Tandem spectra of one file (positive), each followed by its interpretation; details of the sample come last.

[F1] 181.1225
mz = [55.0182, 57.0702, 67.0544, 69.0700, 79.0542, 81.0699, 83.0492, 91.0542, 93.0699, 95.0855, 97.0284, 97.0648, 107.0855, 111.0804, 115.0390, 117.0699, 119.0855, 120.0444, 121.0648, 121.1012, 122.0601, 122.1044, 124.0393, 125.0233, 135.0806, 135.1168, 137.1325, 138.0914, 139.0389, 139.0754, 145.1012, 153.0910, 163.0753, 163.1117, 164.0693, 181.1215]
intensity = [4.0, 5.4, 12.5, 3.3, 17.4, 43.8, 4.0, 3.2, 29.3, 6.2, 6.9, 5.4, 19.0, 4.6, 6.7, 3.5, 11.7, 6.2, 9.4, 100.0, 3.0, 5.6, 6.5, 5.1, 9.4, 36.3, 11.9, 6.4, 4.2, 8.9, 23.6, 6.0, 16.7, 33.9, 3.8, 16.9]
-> Likely formula C11H16O2 ([M+H]+, ion C11H17O2+). Observed at 5.4 min.
Assigned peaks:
57.0702 = C4H9+ loss of C7H8O2
67.0544 = C5H7+ loss of C6H10O2
79.0542 = C6H7+ loss of C5H10O2
81.0699 = C6H9+ loss of C5H8O2
93.0699 = C7H9+ loss of C4H8O2
95.0855 = C7H11+ loss of C4H6O2
97.0284 = C5H5O2+ loss of C6H12
97.0648 = C6H9O+ loss of C5H8O
107.0855 = C8H11+ loss of C3H6O2
111.0804 = C7H11O+ loss of C4H6O
119.0855 = C9H11+ loss of C2H6O2
121.0648 = C8H9O+ loss of C3H8O
135.0806 = C9H11O+ loss of C2H6O
135.1168 = C10H15+ loss of CH2O2
137.1325 = C10H17+ loss of CO2
139.0754 = C8H11O2+ loss of C3H6
145.1012 = C11H13+ loss of 2 H2O
153.0910 = C9H13O2+ loss of C2H4
163.1117 = C11H15O+ loss of H2O
181.1215 = precursor

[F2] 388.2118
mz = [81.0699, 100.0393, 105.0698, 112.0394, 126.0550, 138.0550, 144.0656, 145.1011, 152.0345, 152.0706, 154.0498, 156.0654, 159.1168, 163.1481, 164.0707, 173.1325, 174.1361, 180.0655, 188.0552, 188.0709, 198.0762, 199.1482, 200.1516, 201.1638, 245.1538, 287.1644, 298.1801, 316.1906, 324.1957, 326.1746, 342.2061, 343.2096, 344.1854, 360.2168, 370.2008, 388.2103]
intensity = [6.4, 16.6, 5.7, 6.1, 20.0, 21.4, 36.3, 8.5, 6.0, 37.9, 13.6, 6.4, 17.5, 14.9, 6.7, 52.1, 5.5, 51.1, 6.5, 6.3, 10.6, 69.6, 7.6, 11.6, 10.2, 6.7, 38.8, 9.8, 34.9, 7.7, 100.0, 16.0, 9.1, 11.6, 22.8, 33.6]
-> Composition C22H30NO5+; not identified further. Observed at 5.4 min.
Assigned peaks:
81.0699 = C6H9+
100.0393 = C4H6NO2+
105.0698 = C8H9+
112.0394 = C5H6NO2+
126.0550 = C6H8NO2+
138.0550 = C7H8NO2+
144.0656 = C6H10NO3+
145.1011 = C11H13+
152.0345 = C7H6NO3+
152.0706 = C8H10NO2+
154.0498 = C7H8NO3+
156.0654 = C7H10NO3+
159.1168 = C12H15+
163.1481 = C12H19+
164.0707 = C9H10NO2+
173.1325 = C13H17+
180.0655 = C9H10NO3+
188.0552 = C7H10NO5+
188.0709 = C11H10NO2+
198.0762 = C9H12NO4+ loss of C13H18O
199.1482 = C15H19+ loss of C7H11NO5
201.1638 = C15H21+ loss of C7H9NO5
245.1538 = C16H21O2+ loss of C6H9NO3
287.1644 = C18H23O3+ loss of C4H7NO2
298.1801 = C19H24NO2+ loss of C3H6O3
316.1906 = C19H26NO3+ loss of C3H4O2
324.1957 = C21H26NO2+ loss of CH2O2 + H2O
326.1746 = C20H24NO3+ loss of C2H6O2
342.2061 = C21H28NO3+ loss of CH2O2
344.1854 = C20H26NO4+ loss of C2H4O
360.2168 = C21H30NO4+ loss of CO
370.2008 = C22H28NO4+ loss of H2O
388.2103 = precursor

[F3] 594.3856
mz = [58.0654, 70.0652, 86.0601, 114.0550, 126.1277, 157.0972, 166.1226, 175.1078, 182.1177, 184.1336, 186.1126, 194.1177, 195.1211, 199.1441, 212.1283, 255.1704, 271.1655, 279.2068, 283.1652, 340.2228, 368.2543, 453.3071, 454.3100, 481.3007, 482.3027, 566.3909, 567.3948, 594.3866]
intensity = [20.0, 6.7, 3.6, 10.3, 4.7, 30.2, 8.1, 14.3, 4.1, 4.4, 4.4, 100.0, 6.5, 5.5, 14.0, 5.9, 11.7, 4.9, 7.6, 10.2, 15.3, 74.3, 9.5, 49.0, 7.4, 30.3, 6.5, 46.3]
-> Likely formula C30H51N5O7 ([M+H]+, ion C30H52N5O7+). Class: Peptidomimetics. Observed at 5.4 min.
Assigned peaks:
58.0654 = C3H8N+
70.0652 = C4H8N+
114.0550 = C5H8NO2+
126.1277 = C8H16N+
157.0972 = C7H13N2O2+
166.1226 = C10H16NO+
175.1078 = C7H15N2O3+
182.1177 = C10H16NO2+
184.1336 = C10H18NO2+
186.1126 = C9H16NO3+
194.1177 = C11H16NO2+
199.1441 = C10H19N2O2+
212.1283 = C11H18NO3+
255.1704 = C13H23N2O3+
271.1655 = C13H23N2O4+
279.2068 = C16H27N2O2+
283.1652 = C14H23N2O4+
340.2228 = C17H30N3O4+
368.2543 = C19H34N3O4+
453.3071 = C23H41N4O5+ loss of C7H11NO2
481.3007 = C24H41N4O6+ loss of C6H11NO
566.3909 = C29H52N5O6+ loss of CO
594.3866 = precursor
Ranked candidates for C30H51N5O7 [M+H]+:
11% Destruxin B, CCC(C)C1N=C(O)C2CCCN2C(=O)C(CC(C)C)OC(=O)CCN=C(O)C(C)N(C)C(=O)C(C(C)C)N(C)C1=O
4% Bursaphelocide-B, CCC(C)C1N=C(O)C2CCCN2C(=O)C(C(C)CC)OC(=O)CCN=C(O)C(C)N(C)C(=O)C(C(C)C)N(C)C1=O
85% not listed

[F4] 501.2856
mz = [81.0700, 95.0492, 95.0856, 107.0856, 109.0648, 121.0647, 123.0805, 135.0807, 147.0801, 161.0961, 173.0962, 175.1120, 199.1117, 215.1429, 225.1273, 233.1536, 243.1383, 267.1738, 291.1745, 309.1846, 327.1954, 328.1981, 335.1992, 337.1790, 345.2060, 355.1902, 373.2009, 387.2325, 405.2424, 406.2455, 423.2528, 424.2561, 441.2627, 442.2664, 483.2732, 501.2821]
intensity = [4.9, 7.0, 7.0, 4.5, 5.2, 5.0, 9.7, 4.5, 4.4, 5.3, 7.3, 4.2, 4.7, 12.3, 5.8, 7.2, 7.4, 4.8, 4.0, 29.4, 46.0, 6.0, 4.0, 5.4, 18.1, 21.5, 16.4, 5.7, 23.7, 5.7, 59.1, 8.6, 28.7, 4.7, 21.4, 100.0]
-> Composition C29H41O7+; not identified further. Observed at 5.4 min.
Assigned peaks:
81.0700 = C6H9+
95.0492 = C6H7O+
95.0856 = C7H11+
107.0856 = C8H11+
109.0648 = C7H9O+
121.0647 = C8H9O+
123.0805 = C8H11O+
135.0807 = C9H11O+
147.0801 = C10H11O+
161.0961 = C11H13O+
173.0962 = C12H13O+
175.1120 = C12H15O+
199.1117 = C14H15O+
215.1429 = C15H19O+
225.1273 = C16H17O+
233.1536 = C15H21O2+
243.1383 = C16H19O2+
267.1738 = C19H23O+
291.1745 = C21H23O+
309.1846 = C21H25O2+ loss of C8H16O5
327.1954 = C21H27O3+ loss of C8H14O4
337.1790 = C22H25O3+ loss of C7H16O4
345.2060 = C21H29O4+ loss of C8H12O3
355.1902 = C22H27O4+ loss of C7H14O3
373.2009 = C22H29O5+ loss of C7H12O2
387.2325 = C27H31O2+ loss of C2H10O5
405.2424 = C27H33O3+ loss of C2H8O4
423.2528 = C27H35O4+ loss of C2H6O3
441.2627 = C27H37O5+ loss of C2H4O2
483.2732 = C29H39O6+ loss of H2O
501.2821 = precursor

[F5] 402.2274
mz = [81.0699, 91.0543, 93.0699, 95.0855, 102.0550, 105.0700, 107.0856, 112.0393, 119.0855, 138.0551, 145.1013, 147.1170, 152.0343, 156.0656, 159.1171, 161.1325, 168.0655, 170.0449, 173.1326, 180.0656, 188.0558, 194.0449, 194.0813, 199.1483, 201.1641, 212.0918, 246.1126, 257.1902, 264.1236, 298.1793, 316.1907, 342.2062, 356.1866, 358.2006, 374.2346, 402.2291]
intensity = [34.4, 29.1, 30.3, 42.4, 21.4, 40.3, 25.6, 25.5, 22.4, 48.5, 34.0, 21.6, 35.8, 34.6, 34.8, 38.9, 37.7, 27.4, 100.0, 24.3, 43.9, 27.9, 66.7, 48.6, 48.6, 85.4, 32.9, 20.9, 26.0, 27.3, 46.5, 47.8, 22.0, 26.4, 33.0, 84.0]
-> Composition C23H32NO5+; not identified further. Observed at 5.4 min.
Assigned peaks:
81.0699 = C6H9+
91.0543 = C7H7+
93.0699 = C7H9+
95.0855 = C7H11+
102.0550 = C4H8NO2+
105.0700 = C8H9+
107.0856 = C8H11+
112.0393 = C5H6NO2+
119.0855 = C9H11+
138.0551 = C7H8NO2+
145.1013 = C11H13+
147.1170 = C11H15+
152.0343 = C7H6NO3+
156.0656 = C7H10NO3+
159.1171 = C12H15+
161.1325 = C12H17+
168.0655 = C8H10NO3+
170.0449 = C7H8NO4+
173.1326 = C13H17+
180.0656 = C9H10NO3+
188.0558 = C7H10NO5+
194.0449 = C9H8NO4+
194.0813 = C10H12NO3+
199.1483 = C15H19+
201.1641 = C15H21+
212.0918 = C10H14NO4+ loss of C13H18O
246.1126 = C14H16NO3+ loss of C9H16O2
257.1902 = C18H25O+ loss of C5H7NO4
264.1236 = C14H18NO4+ loss of C9H14O
298.1793 = C19H24NO2+ loss of C4H8O3
316.1907 = C19H26NO3+ loss of C4H6O2
342.2062 = C21H28NO3+ loss of C2H4O2
356.1866 = C21H26NO4+ loss of C2H6O
358.2006 = C21H28NO4+ loss of C2H4O
402.2291 = precursor

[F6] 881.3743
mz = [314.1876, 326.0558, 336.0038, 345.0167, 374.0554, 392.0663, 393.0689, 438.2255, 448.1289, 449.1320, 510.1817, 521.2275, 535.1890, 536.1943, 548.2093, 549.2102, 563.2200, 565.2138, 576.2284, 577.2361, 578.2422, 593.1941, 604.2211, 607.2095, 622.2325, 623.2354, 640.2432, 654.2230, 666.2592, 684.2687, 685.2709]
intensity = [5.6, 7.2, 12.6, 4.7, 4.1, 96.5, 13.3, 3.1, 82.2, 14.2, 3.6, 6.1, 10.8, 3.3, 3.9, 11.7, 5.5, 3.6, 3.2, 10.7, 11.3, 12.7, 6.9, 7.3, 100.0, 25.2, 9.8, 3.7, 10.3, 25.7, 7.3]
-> No annotation. Observed at 5.5 min.

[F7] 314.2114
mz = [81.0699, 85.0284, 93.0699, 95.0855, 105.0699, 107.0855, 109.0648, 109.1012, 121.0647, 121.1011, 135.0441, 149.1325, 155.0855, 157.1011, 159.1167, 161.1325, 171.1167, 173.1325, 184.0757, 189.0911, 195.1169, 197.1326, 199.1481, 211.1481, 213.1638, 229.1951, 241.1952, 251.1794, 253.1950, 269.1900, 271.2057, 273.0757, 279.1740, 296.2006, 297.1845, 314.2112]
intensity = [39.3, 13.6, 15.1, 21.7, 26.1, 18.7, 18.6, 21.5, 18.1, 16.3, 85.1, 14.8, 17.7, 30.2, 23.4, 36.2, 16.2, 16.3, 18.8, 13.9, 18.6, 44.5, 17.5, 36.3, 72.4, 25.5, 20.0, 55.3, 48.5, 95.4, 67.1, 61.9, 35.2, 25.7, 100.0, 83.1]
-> Composition C20H28NO2+; not identified further. Observed at 5.5 min.
Assigned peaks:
81.0699 = C6H9+
85.0284 = C4H5O2+
93.0699 = C7H9+
95.0855 = C7H11+
105.0699 = C8H9+
107.0855 = C8H11+
109.0648 = C7H9O+
109.1012 = C8H13+
121.0647 = C8H9O+ loss of C12H19NO
135.0441 = C8H7O2+ loss of C12H21N
149.1325 = C11H17+ loss of C9H11NO2
155.0855 = C12H11+ loss of C8H17NO2
157.1011 = C12H13+ loss of C8H15NO2
159.1167 = C12H15+ loss of C8H13NO2
161.1325 = C12H17+ loss of C8H11NO2
171.1167 = C13H15+ loss of C7H13NO2
173.1325 = C13H17+ loss of C7H11NO2
184.0757 = C12H10NO+ loss of C8H18O
189.0911 = C12H13O2+ loss of C8H15N
195.1169 = C15H15+ loss of C5H13NO2
197.1326 = C15H17+ loss of C5H11NO2
199.1481 = C15H19+ loss of C5H9NO2
211.1481 = C16H19+ loss of C4H9NO2
213.1638 = C16H21+ loss of C4H7NO2
229.1951 = C17H25+ loss of C3H3NO2
241.1952 = C18H25+ loss of C2H3NO2
251.1794 = C19H23+ loss of CH5NO2
253.1950 = C19H25+ loss of CH3NO2
269.1900 = C19H25O+ loss of CH3NO
271.2057 = C19H27O+ loss of HNCO
279.1740 = C20H23O+ loss of H2O + NH3
296.2006 = C20H26NO+ loss of H2O
297.1845 = C20H25O2+ loss of NH3
314.2112 = precursor

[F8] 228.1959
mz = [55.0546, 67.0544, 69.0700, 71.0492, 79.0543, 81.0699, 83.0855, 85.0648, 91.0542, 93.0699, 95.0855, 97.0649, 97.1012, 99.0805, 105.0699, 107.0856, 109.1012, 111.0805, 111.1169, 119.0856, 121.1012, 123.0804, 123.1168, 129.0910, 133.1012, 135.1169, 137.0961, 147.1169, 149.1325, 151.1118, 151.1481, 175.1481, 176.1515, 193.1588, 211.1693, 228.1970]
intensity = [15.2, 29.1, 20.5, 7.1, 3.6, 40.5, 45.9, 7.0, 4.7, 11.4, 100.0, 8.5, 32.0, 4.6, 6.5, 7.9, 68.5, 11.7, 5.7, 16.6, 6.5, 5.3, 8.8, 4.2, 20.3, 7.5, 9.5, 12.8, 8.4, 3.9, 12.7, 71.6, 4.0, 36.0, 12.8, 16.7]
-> Composition C13H26NO2+; not identified further. Class: Fatty Acyls. Observed at 5.5 min.
Assigned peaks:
55.0546 = C4H7+ loss of C9H19NO2
67.0544 = C5H7+ loss of C8H19NO2
69.0700 = C5H9+ loss of C8H17NO2
71.0492 = C4H7O+ loss of C9H19NO
81.0699 = C6H9+ loss of C7H17NO2
83.0855 = C6H11+ loss of C7H15NO2
85.0648 = C5H9O+ loss of C8H17NO
91.0542 = C7H7+ loss of C6H19NO2
93.0699 = C7H9+ loss of C6H17NO2
95.0855 = C7H11+ loss of C6H15NO2
97.0649 = C6H9O+ loss of C7H17NO
97.1012 = C7H13+ loss of C6H13NO2
99.0805 = C6H11O+ loss of C7H15NO
105.0699 = C8H9+ loss of C5H17NO2
107.0856 = C8H11+ loss of C5H15NO2
109.1012 = C8H13+ loss of C5H13NO2
111.0805 = C7H11O+ loss of C6H15NO
111.1169 = C8H15+ loss of C5H11NO2
119.0856 = C9H11+ loss of C4H15NO2
123.0804 = C8H11O+ loss of C5H15NO
123.1168 = C9H15+ loss of C4H11NO2
129.0910 = C7H13O2+ loss of C6H13N
133.1012 = C10H13+ loss of C3H13NO2
135.1169 = C10H15+ loss of C3H11NO2
147.1169 = C11H15+ loss of C2H11NO2
149.1325 = C11H17+ loss of C2H9NO2
151.1481 = C11H19+ loss of C2H7NO2
175.1481 = C13H19+ loss of 2 H2O + NH3
193.1588 = C13H21O+ loss of H2O + NH3
211.1693 = C13H23O2+ loss of NH3
228.1970 = precursor

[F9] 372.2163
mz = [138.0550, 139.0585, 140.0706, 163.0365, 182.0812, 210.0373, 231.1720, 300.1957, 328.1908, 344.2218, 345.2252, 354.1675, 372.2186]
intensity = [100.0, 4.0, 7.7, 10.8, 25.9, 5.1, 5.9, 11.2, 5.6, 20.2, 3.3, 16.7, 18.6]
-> Composition C22H30NO4+; not identified further. Observed at 5.5 min.
Assigned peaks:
138.0550 = C7H8NO2+
140.0706 = C7H10NO2+
182.0812 = C9H12NO3+ loss of C13H18O
300.1957 = C19H26NO2+ loss of C3H4O2
328.1908 = C20H26NO3+ loss of C2H4O
344.2218 = C21H30NO3+ loss of CO
372.2186 = precursor

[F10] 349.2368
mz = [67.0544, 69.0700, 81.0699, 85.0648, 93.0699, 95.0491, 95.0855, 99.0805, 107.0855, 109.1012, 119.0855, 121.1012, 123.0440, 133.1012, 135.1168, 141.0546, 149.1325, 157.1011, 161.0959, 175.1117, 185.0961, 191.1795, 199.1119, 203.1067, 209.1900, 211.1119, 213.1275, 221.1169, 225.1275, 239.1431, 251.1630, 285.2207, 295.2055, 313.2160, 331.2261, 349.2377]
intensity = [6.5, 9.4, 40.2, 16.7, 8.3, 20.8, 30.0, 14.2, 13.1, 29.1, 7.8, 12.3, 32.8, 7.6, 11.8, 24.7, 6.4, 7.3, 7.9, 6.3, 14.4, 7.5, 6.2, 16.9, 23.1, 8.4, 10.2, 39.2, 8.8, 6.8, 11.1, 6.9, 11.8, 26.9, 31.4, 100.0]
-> Composition C21H33O4+; not identified further. Class: Prenol lipids. Observed at 5.5 min.
Assigned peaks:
67.0544 = C5H7+
69.0700 = C5H9+
81.0699 = C6H9+
85.0648 = C5H9O+
93.0699 = C7H9+
95.0491 = C6H7O+
95.0855 = C7H11+
99.0805 = C6H11O+
107.0855 = C8H11+
109.1012 = C8H13+
119.0855 = C9H11+
123.0440 = C7H7O2+
133.1012 = C10H13+
135.1168 = C10H15+
141.0546 = C7H9O3+
149.1325 = C11H17+
157.1011 = C12H13+ loss of C9H20O4
161.0959 = C11H13O+ loss of C10H20O3
175.1117 = C12H15O+ loss of C9H18O3
185.0961 = C13H13O+ loss of C8H20O3
191.1795 = C14H23+ loss of C7H10O4
203.1067 = C13H15O2+ loss of C8H18O2
209.1900 = C14H25O+ loss of C7H8O3
221.1169 = C13H17O3+ loss of C8H16O
285.2207 = C20H29O+ loss of CH2O2 + H2O
295.2055 = C21H27O+ loss of 3 H2O
313.2160 = C21H29O2+ loss of 2 H2O
331.2261 = C21H31O3+ loss of H2O
349.2377 = precursor

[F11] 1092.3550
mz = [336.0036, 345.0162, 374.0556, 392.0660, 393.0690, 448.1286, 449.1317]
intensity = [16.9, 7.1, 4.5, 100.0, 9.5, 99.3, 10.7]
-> Unknown. Observed at 5.5 min.

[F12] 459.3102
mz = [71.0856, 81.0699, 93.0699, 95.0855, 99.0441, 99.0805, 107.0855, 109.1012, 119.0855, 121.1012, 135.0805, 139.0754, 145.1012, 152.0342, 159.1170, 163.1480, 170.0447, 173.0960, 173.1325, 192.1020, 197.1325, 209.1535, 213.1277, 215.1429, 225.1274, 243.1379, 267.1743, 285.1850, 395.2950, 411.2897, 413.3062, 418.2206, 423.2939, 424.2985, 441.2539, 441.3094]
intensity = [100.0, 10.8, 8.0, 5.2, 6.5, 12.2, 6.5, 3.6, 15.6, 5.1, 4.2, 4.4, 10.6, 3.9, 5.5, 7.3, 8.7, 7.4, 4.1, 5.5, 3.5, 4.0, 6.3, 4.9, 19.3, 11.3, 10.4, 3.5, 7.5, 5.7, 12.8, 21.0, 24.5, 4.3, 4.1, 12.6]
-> Composition C28H43O5+; not identified further. Observed at 5.5 min.
Assigned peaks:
71.0856 = C5H11+
81.0699 = C6H9+
93.0699 = C7H9+
95.0855 = C7H11+
99.0441 = C5H7O2+
99.0805 = C6H11O+
107.0855 = C8H11+
119.0855 = C9H11+
135.0805 = C9H11O+
139.0754 = C8H11O2+
145.1012 = C11H13+
159.1170 = C12H15+
163.1480 = C12H19+
173.0960 = C12H13O+
173.1325 = C13H17+
213.1277 = C15H17O+
215.1429 = C15H19O+
225.1274 = C16H17O+
243.1379 = C16H19O2+
267.1743 = C19H23O+ loss of C9H20O4
395.2950 = C27H39O2+ loss of CH2O2 + H2O
411.2897 = C27H39O3+ loss of CH4O2
413.3062 = C27H41O3+ loss of CH2O2

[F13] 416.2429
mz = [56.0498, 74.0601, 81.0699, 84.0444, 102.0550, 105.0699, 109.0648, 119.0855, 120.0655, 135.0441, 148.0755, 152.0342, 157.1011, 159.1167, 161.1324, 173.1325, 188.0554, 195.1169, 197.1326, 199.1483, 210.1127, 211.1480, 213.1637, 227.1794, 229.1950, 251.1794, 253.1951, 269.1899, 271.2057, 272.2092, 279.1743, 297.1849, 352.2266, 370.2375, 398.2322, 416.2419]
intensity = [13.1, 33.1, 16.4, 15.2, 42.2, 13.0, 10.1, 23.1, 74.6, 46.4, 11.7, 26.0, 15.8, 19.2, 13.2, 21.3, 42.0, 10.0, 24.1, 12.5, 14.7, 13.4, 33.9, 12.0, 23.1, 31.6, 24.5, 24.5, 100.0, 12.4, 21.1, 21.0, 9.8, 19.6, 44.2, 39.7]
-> Composition C24H34NO5+; not identified further. Observed at 5.5 min.
Assigned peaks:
56.0498 = C3H6N+
74.0601 = C3H8NO+
81.0699 = C6H9+
84.0444 = C4H6NO+
102.0550 = C4H8NO2+
105.0699 = C8H9+
109.0648 = C7H9O+
119.0855 = C9H11+
120.0655 = C4H10NO3+
135.0441 = C8H7O2+
148.0755 = C9H10NO+
152.0342 = C7H6NO3+
157.1011 = C12H13+
159.1167 = C12H15+
161.1324 = C12H17+
173.1325 = C13H17+
188.0554 = C7H10NO5+
195.1169 = C15H15+
197.1326 = C15H17+
199.1483 = C15H19+
210.1127 = C11H16NO3+
211.1480 = C16H19+
213.1637 = C16H21+
227.1794 = C17H23+ loss of C7H11NO5
229.1950 = C17H25+ loss of C7H9NO5
251.1794 = C19H23+ loss of C5H11NO5
253.1951 = C19H25+ loss of C5H9NO5
269.1899 = C19H25O+ loss of C5H9NO4
271.2057 = C19H27O+ loss of C5H7NO4
279.1743 = C20H23O+ loss of C4H11NO4
297.1849 = C20H25O2+ loss of C4H9NO3
352.2266 = C23H30NO2+ loss of CH2O2 + H2O
370.2375 = C23H32NO3+ loss of CH2O2
398.2322 = C24H32NO4+ loss of H2O
416.2419 = precursor

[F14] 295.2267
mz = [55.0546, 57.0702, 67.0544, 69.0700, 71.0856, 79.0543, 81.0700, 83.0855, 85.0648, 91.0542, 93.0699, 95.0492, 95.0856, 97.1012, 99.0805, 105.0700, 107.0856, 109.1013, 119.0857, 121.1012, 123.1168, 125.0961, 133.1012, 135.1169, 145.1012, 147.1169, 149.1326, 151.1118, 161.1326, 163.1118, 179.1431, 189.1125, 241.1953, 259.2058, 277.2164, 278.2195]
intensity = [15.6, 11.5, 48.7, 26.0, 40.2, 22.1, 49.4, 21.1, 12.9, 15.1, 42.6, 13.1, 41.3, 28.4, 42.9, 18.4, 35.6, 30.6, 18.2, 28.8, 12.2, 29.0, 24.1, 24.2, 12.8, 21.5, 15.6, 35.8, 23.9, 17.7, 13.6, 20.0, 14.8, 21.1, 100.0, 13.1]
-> Composition C18H31O3+; not identified further. Observed at 5.5 min.
Assigned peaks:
55.0546 = C4H7+
57.0702 = C4H9+
67.0544 = C5H7+
69.0700 = C5H9+
71.0856 = C5H11+
79.0543 = C6H7+
81.0700 = C6H9+
83.0855 = C6H11+
85.0648 = C5H9O+
91.0542 = C7H7+
93.0699 = C7H9+
95.0492 = C6H7O+
95.0856 = C7H11+
97.1012 = C7H13+ loss of C11H18O3
99.0805 = C6H11O+ loss of C12H20O2
105.0700 = C8H9+ loss of C10H22O3
107.0856 = C8H11+ loss of C10H20O3
109.1013 = C8H13+ loss of C10H18O3
119.0857 = C9H11+ loss of C9H20O3
123.1168 = C9H15+ loss of C9H16O3
125.0961 = C8H13O+ loss of C10H18O2
133.1012 = C10H13+ loss of C8H18O3
135.1169 = C10H15+ loss of C8H16O3
145.1012 = C11H13+ loss of C7H18O3
147.1169 = C11H15+ loss of C7H16O3
149.1326 = C11H17+ loss of C7H14O3
151.1118 = C10H15O+ loss of C8H16O2
161.1326 = C12H17+ loss of C6H14O3
163.1118 = C11H15O+ loss of C7H16O2
179.1431 = C12H19O+ loss of C6H12O2
241.1953 = C18H25+ loss of 3 H2O
259.2058 = C18H27O+ loss of 2 H2O
277.2164 = C18H29O2+ loss of H2O

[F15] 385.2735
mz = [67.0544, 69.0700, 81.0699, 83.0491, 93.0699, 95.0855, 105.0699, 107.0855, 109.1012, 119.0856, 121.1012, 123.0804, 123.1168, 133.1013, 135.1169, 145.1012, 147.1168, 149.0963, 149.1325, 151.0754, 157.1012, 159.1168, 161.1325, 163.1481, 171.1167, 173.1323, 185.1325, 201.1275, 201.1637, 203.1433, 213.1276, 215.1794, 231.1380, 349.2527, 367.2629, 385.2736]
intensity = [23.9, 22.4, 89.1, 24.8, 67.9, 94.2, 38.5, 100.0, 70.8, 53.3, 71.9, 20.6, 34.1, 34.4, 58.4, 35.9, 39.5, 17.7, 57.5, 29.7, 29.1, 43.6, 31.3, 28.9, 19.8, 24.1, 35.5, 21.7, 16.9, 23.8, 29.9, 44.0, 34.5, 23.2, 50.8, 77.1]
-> Composition C25H37O3+; not identified further. Class: Prenol lipids. Observed at 5.5 min.
Assigned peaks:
67.0544 = C5H7+
69.0700 = C5H9+
81.0699 = C6H9+
83.0491 = C5H7O+
93.0699 = C7H9+
95.0855 = C7H11+
105.0699 = C8H9+
107.0855 = C8H11+
109.1012 = C8H13+
119.0856 = C9H11+
123.0804 = C8H11O+
123.1168 = C9H15+
133.1013 = C10H13+
135.1169 = C10H15+
145.1012 = C11H13+
147.1168 = C11H15+
149.0963 = C10H13O+
149.1325 = C11H17+
151.0754 = C9H11O2+
157.1012 = C12H13+
159.1168 = C12H15+
161.1325 = C12H17+
163.1481 = C12H19+
171.1167 = C13H15+
173.1323 = C13H17+
185.1325 = C14H17+
201.1275 = C14H17O+ loss of C11H20O2
201.1637 = C15H21+ loss of C10H16O3
203.1433 = C14H19O+ loss of C11H18O2
213.1276 = C15H17O+ loss of C10H20O2
215.1794 = C16H23+ loss of C9H14O3
231.1380 = C15H19O2+ loss of C10H18O
349.2527 = C25H33O+ loss of 2 H2O
367.2629 = C25H35O2+ loss of H2O
385.2736 = precursor

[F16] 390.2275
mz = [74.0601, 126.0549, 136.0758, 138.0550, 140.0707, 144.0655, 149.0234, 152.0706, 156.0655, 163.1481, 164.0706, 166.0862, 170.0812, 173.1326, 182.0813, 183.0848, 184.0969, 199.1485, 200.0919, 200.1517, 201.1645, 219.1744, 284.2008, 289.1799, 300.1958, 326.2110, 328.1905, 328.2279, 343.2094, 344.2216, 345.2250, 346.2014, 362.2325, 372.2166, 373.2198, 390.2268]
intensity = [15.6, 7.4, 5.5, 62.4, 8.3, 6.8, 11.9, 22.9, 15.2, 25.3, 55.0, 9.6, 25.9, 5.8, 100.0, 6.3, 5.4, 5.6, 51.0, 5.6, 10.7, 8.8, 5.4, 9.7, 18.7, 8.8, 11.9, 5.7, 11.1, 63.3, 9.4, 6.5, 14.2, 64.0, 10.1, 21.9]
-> Composition C22H32NO5+; not identified further. Observed at 5.6 min.
Assigned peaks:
74.0601 = C3H8NO+
126.0549 = C6H8NO2+
136.0758 = C8H10NO+
138.0550 = C7H8NO2+
140.0707 = C7H10NO2+
144.0655 = C6H10NO3+
149.0234 = C8H5O3+
152.0706 = C8H10NO2+
156.0655 = C7H10NO3+
163.1481 = C12H19+
164.0706 = C9H10NO2+
166.0862 = C9H12NO2+
170.0812 = C8H12NO3+
173.1326 = C13H17+
182.0813 = C9H12NO3+
184.0969 = C9H14NO3+
199.1485 = C15H19+ loss of C7H13NO5
200.0919 = C9H14NO4+ loss of C13H18O
201.1645 = C15H21+ loss of C7H11NO5
219.1744 = C15H23O+ loss of C7H9NO4
284.2008 = C19H26NO+ loss of C3H6O4
289.1799 = C18H25O3+ loss of C4H7NO2
300.1958 = C19H26NO2+ loss of C3H6O3
326.2110 = C21H28NO2+ loss of CH2O2 + H2O
328.1905 = C20H26NO3+ loss of C2H6O2
328.2279 = C21H30NO2+ loss of CH2O3
344.2216 = C21H30NO3+ loss of CH2O2
346.2014 = C20H28NO4+ loss of C2H4O
362.2325 = C21H32NO4+ loss of CO
372.2166 = C22H30NO4+ loss of H2O
390.2268 = precursor

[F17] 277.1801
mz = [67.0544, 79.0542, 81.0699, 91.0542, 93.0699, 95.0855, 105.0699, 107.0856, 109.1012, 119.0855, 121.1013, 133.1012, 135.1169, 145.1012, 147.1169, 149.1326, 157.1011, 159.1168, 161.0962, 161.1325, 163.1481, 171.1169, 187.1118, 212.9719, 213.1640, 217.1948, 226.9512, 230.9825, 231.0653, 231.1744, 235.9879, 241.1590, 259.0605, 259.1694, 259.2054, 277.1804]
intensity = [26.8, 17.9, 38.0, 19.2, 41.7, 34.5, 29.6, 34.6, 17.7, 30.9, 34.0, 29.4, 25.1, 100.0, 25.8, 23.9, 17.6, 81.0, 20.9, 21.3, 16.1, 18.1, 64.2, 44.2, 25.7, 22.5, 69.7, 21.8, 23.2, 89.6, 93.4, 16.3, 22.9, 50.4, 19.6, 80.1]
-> Composition C17H25O3+; not identified further. Observed at 5.6 min.
Assigned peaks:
67.0544 = C5H7+
79.0542 = C6H7+ loss of C11H18O3
81.0699 = C6H9+ loss of C11H16O3
91.0542 = C7H7+ loss of C10H18O3
93.0699 = C7H9+ loss of C10H16O3
95.0855 = C7H11+ loss of C10H14O3
105.0699 = C8H9+ loss of C9H16O3
107.0856 = C8H11+ loss of C9H14O3
109.1012 = C8H13+ loss of C9H12O3
119.0855 = C9H11+ loss of C8H14O3
133.1012 = C10H13+ loss of C7H12O3
135.1169 = C10H15+ loss of C7H10O3
145.1012 = C11H13+ loss of C6H12O3
147.1169 = C11H15+ loss of C6H10O3
149.1326 = C11H17+ loss of C6H8O3
157.1011 = C12H13+ loss of C5H12O3
159.1168 = C12H15+ loss of C5H10O3
161.0962 = C11H13O+ loss of C6H12O2
161.1325 = C12H17+ loss of C5H8O3
163.1481 = C12H19+ loss of C5H6O3
171.1169 = C13H15+ loss of C4H10O3
187.1118 = C13H15O+ loss of C4H10O2
213.1640 = C16H21+ loss of CH2O2 + H2O
231.1744 = C16H23O+ loss of CH2O2
241.1590 = C17H21O+ loss of 2 H2O
259.1694 = C17H23O2+ loss of H2O
277.1804 = precursor

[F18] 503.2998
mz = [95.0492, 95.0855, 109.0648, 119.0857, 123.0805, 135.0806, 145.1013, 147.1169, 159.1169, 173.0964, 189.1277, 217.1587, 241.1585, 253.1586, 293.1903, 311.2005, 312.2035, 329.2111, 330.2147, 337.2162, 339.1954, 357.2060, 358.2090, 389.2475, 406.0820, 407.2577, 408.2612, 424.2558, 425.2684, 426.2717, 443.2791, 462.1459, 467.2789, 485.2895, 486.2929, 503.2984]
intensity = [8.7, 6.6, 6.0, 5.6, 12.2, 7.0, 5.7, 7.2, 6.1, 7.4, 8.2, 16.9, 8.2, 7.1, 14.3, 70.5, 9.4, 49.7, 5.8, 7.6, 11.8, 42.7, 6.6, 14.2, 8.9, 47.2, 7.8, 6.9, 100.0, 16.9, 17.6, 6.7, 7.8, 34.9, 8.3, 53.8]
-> Composition C29H43O7+; not identified further. Observed at 5.6 min.
Assigned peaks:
95.0492 = C6H7O+
95.0855 = C7H11+
109.0648 = C7H9O+
119.0857 = C9H11+
123.0805 = C8H11O+
135.0806 = C9H11O+
145.1013 = C11H13+
147.1169 = C11H15+
159.1169 = C12H15+
173.0964 = C12H13O+
189.1277 = C13H17O+
217.1587 = C15H21O+
241.1585 = C17H21O+
253.1586 = C18H21O+
293.1903 = C21H25O+
311.2005 = C21H27O2+ loss of C8H16O5
329.2111 = C21H29O3+ loss of C8H14O4
337.2162 = C23H29O2+ loss of C6H14O5
339.1954 = C22H27O3+ loss of C7H16O4
357.2060 = C22H29O4+ loss of C7H14O3
389.2475 = C27H33O2+ loss of C2H10O5
407.2577 = C27H35O3+ loss of C2H8O4
425.2684 = C27H37O4+ loss of C2H6O3
443.2791 = C27H39O5+ loss of C2H4O2
467.2789 = C29H39O5+ loss of 2 H2O
485.2895 = C29H41O6+ loss of H2O
503.2984 = precursor

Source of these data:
Species: Alternaria
Mass spectrometer: Q Exactive
Preparation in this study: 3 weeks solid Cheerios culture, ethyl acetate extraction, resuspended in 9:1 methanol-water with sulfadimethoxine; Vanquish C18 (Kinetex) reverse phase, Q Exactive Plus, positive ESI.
Extract: ethyl acetate
Material: fungal culture extract
Time: 3 weeks
Method: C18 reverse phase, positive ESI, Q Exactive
Study: Chemical and Genetic Fungal Diversity
MassIVE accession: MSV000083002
